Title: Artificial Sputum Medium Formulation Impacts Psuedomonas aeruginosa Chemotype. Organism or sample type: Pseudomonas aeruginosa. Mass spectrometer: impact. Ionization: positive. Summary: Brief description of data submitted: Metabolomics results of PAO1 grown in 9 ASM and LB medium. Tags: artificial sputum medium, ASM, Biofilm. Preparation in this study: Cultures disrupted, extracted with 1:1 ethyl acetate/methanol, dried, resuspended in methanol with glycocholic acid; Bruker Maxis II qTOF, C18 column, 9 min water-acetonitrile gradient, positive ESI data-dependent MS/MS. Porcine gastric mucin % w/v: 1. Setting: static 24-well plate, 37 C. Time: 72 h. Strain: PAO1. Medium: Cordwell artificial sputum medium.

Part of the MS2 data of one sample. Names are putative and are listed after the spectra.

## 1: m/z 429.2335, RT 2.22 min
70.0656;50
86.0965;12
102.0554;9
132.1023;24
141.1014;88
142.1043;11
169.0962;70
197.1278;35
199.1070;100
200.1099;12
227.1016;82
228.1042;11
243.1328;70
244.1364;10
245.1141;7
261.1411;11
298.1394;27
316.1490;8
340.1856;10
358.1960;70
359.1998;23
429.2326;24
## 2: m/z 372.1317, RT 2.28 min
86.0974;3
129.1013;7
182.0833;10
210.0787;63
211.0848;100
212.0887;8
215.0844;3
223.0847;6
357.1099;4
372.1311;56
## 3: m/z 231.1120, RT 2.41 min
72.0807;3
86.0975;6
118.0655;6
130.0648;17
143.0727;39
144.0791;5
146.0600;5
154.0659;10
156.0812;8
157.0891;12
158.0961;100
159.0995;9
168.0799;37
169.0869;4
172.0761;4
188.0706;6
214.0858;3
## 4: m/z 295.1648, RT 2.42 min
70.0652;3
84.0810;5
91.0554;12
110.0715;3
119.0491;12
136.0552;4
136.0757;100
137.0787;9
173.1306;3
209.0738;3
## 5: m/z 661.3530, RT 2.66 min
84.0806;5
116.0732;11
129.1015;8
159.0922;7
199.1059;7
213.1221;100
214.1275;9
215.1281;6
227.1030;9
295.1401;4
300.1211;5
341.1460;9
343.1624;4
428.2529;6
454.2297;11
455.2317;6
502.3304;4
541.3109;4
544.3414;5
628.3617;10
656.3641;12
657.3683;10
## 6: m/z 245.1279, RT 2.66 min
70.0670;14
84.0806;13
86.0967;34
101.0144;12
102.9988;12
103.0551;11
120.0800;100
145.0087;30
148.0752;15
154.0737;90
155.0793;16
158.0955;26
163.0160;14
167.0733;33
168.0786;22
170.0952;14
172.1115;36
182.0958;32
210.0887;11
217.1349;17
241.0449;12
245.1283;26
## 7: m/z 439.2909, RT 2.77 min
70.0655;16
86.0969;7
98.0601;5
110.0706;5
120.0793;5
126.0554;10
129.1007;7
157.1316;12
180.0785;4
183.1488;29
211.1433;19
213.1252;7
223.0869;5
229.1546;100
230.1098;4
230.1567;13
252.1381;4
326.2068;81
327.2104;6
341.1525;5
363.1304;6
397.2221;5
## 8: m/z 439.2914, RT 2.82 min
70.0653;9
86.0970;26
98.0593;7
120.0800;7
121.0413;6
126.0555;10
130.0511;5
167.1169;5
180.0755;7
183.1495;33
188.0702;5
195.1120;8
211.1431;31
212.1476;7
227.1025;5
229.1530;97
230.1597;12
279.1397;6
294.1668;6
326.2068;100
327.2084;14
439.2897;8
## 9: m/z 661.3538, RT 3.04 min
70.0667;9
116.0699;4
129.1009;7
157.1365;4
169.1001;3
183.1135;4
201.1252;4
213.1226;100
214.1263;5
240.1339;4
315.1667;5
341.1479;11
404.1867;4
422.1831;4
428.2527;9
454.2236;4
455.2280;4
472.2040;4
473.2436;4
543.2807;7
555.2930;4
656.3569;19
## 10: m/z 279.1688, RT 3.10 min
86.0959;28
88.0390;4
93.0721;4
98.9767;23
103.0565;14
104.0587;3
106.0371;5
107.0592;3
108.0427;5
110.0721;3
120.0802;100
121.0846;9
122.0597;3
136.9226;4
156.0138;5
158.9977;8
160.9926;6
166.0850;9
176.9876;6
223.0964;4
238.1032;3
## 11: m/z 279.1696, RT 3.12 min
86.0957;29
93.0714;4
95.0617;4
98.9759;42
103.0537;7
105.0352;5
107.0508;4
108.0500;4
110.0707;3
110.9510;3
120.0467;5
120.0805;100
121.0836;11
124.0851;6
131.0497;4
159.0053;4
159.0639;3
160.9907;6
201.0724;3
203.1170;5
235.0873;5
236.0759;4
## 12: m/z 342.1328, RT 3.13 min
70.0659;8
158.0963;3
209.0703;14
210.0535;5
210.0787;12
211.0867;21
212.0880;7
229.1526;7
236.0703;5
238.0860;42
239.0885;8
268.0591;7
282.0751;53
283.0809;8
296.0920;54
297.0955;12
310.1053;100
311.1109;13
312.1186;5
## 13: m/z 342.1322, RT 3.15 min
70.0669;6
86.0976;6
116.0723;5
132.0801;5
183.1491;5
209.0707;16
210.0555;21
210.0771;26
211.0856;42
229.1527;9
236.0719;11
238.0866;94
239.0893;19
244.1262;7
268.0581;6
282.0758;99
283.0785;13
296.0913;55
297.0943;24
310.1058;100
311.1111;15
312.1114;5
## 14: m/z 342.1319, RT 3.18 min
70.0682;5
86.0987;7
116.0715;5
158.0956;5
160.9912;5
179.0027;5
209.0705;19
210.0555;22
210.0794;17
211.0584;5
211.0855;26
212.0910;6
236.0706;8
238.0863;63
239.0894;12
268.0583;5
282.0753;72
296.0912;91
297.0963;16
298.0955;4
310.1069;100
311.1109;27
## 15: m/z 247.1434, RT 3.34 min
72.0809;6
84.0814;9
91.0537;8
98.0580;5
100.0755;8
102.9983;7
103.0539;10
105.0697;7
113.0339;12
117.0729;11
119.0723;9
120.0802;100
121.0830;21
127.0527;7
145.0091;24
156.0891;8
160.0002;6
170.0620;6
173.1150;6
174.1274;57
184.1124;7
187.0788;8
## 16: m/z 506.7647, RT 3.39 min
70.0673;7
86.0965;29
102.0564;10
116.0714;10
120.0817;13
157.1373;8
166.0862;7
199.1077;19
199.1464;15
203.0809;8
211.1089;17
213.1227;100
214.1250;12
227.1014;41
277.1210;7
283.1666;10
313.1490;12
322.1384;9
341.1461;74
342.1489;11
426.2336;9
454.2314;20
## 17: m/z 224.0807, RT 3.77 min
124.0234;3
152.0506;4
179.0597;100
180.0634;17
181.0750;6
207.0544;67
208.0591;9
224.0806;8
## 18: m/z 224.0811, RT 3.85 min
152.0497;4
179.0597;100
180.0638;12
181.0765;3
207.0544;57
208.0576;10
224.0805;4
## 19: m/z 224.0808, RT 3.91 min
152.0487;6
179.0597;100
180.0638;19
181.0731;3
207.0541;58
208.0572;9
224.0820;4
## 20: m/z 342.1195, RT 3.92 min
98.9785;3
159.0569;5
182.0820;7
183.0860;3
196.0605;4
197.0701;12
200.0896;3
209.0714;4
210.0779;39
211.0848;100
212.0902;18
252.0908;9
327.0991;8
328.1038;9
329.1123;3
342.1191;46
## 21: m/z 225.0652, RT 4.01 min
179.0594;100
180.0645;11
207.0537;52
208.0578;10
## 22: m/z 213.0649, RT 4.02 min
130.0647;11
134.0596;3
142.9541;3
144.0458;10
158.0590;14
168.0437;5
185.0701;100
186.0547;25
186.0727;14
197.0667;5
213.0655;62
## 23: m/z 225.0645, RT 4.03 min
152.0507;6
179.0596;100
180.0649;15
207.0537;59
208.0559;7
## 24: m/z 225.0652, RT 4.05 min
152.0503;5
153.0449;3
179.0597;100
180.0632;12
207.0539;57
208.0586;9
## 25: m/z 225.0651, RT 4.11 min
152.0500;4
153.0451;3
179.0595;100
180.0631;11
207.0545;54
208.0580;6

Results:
1 (429.2335): Likely formula C19H32N4O7 ([M+H]+, ion C19H33N4O7+).
Ranked candidates for C19H32N4O7 [M+H]+: CC(C)CC(NC(=O)C(CCC(=O)O)NC(=O)C1CCCN1C(=O)C(C)N)C(=O)O (in silico): 0.10; CCC(C)C(NC(=O)C(CCC(=O)O)NC(=O)C1CCCN1C(=O)C(C)N)C(=O)O (in silico): 0.06; none of these: 0.84
2 (372.1317): No annotation.
3 (231.1120): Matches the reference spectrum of Tetrahydroharman-3-carboxylic acid. Formula C13H14N2O2, ion [M+H]+, structure CC1NC(C(=O)O)Cc2c1[nH]c1ccccc21.
4 (295.1648): H-Tyr-Leu-OH, CC(C)CC(NC(=O)C(N)Cc1ccc(O)cc1)C(=O)O or a close isomer (C15H22N2O4, [M+H]+).
Ranked candidates for C15H22N2O4 [M+H]+: H-Tyr-Leu-OH, CC(C)CC(NC(=O)C(N)Cc1ccc(O)cc1)C(=O)O: 0.38; H-Tyr-Ile-OH, CCC(C)C(NC(=O)C(N)Cc1ccc(O)cc1)C(=O)O: 0.09; none of these: 0.53
5 (661.3530): Unknown.
6 (245.1279): Ion formula C14H17N2O2+; adduct and structure open. Class: Carboxylic acids and derivatives.
Ranked candidates: cyclo(L-Phe-D-Pro), O=C1NC(Cc2ccccc2)C(=O)N2CCCC12 as [M+H]+: 0.26; Prolylyphenylalanine, O=C(O)C(Cc1ccccc1)NC(=O)C1CCCN1 as [M+H-H2O]+: 0.04; none of these: 0.70
7 (439.2909): Likely formula C22H38N4O5 ([M+H]+, ion C22H39N4O5+).
Ranked candidates for C22H38N4O5 [M+H]+: CC(C)CC(N)C(=O)N1CCCC1C(=O)N1CCCC1C(=O)NC(CC(C)C)C(=O)O: 0.12; CCC(C)C(NC(=O)C1CCCN1C(=O)C1CCCN1C(=O)C(N)CC(C)C)C(=O)O (in silico): 0.07; CCC(C)C(N)C(=O)N1CCCC1C(=O)N1CCCC1C(=O)NC(C(=O)O)C(C)CC (in silico): 0.04; none of these: 0.77
8 (439.2914): Likely formula C22H38N4O5 ([M+H]+, ion C22H39N4O5+).
Ranked candidates for C22H38N4O5 [M+H]+: CC(C)CC(N)C(=O)N1CCCC1C(=O)N1CCCC1C(=O)NC(CC(C)C)C(=O)O: 0.13; CCC(C)C(N)C(=O)N1CCCC1C(=O)N1CCCC1C(=O)NC(CC(C)C)C(=O)O (in silico): 0.06; CCC(C)C(N)C(=O)N1CCCC1C(=O)N1CCCC1C(=O)NC(C(=O)O)C(C)CC (in silico): 0.05; CCC(C)C(NC(=O)C1CCCN1C(=O)C1CCCN1C(=O)C(N)CC(C)C)C(=O)O (in silico): 0.04; none of these: 0.72
9 (661.3538): Unassigned.
10 (279.1688): Likely formula C15H22N2O3 ([M+H]+, ion C15H23N2O3+).
Ranked candidates for C15H22N2O3 [M+H]+: H-Phe-Leu-OH, CC(C)CC(NC(=O)C(N)Cc1ccccc1)C(=O)O: 0.05; H-Leu-Phe-OH, CC(C)CC(N)C(=O)NC(Cc1ccccc1)C(=O)O: 0.04; Phenylalanylisoleucine, CCC(C)C(NC(=O)C(N)Cc1ccccc1)C(=O)O: 0.04; none of these: 0.87
11 (279.1696): Likely formula C15H22N2O3 ([M+H]+, ion C15H23N2O3+).
12 (342.1328): Ion formula C19H20NO5+; adduct and structure open.
13 (342.1322): Ion formula C19H20NO5+; adduct and structure open.
14 (342.1319): Ion formula C19H20NO5+; adduct and structure open.
15 (247.1434): Ion formula C14H19N2O2+; adduct and structure open.
16 (506.7647): Not annotated.
17 (224.0807): C13H9N3O, seen as [M+H]+; assigned to phenazine-1-carboxamide, NC(=O)c1cccc2nc3ccccc3nc12.
Ranked candidates for C13H9N3O [M+H]+: phenazine-1-carboxamide, NC(=O)c1cccc2nc3ccccc3nc12: 0.94; none of these: 0.06
18 (224.0811): phenazine-1-carboxamide, C13H9N3O, [M+H]+, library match (level 2). SMILES NC(=O)c1cccc2nc3ccccc3nc12
19 (224.0808): C13H9N3O, seen as [M+H]+; assigned to phenazine-1-carboxamide, NC(=O)c1cccc2nc3ccccc3nc12.
Ranked candidates for C13H9N3O [M+H]+: phenazine-1-carboxamide, NC(=O)c1cccc2nc3ccccc3nc12: 0.94; none of these: 0.06
20 (342.1195): Unassigned.
21 (225.0652): Level 2: phenazine-1-carboxylic acid | C13H8N2O2 | [M+H]+ | O=C(O)c1cccc2nc3ccccc3nc12
22 (213.0649): [M+H]+ of C12H8N2O2. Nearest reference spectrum 2-Amino-3H-phenoxazin-3-one, Nc1cc2nc3ccccc3oc-2cc1=O; the fit is partial, so an isomer is as likely.
23 (225.0645): Neutral formula C13H8N2O2 ([M+H]+); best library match phenazine-1-carboxylic acid, SMILES O=C(O)c1cccc2nc3ccccc3nc12.
24 (225.0652): Neutral formula C13H8N2O2 ([M+H]+); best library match phenazine-1-carboxylic acid, SMILES O=C(O)c1cccc2nc3ccccc3nc12.
25 (225.0651): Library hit: phenazine-1-carboxylic acid; C13H8N2O2; [M+H]+; O=C(O)c1cccc2nc3ccccc3nc12.
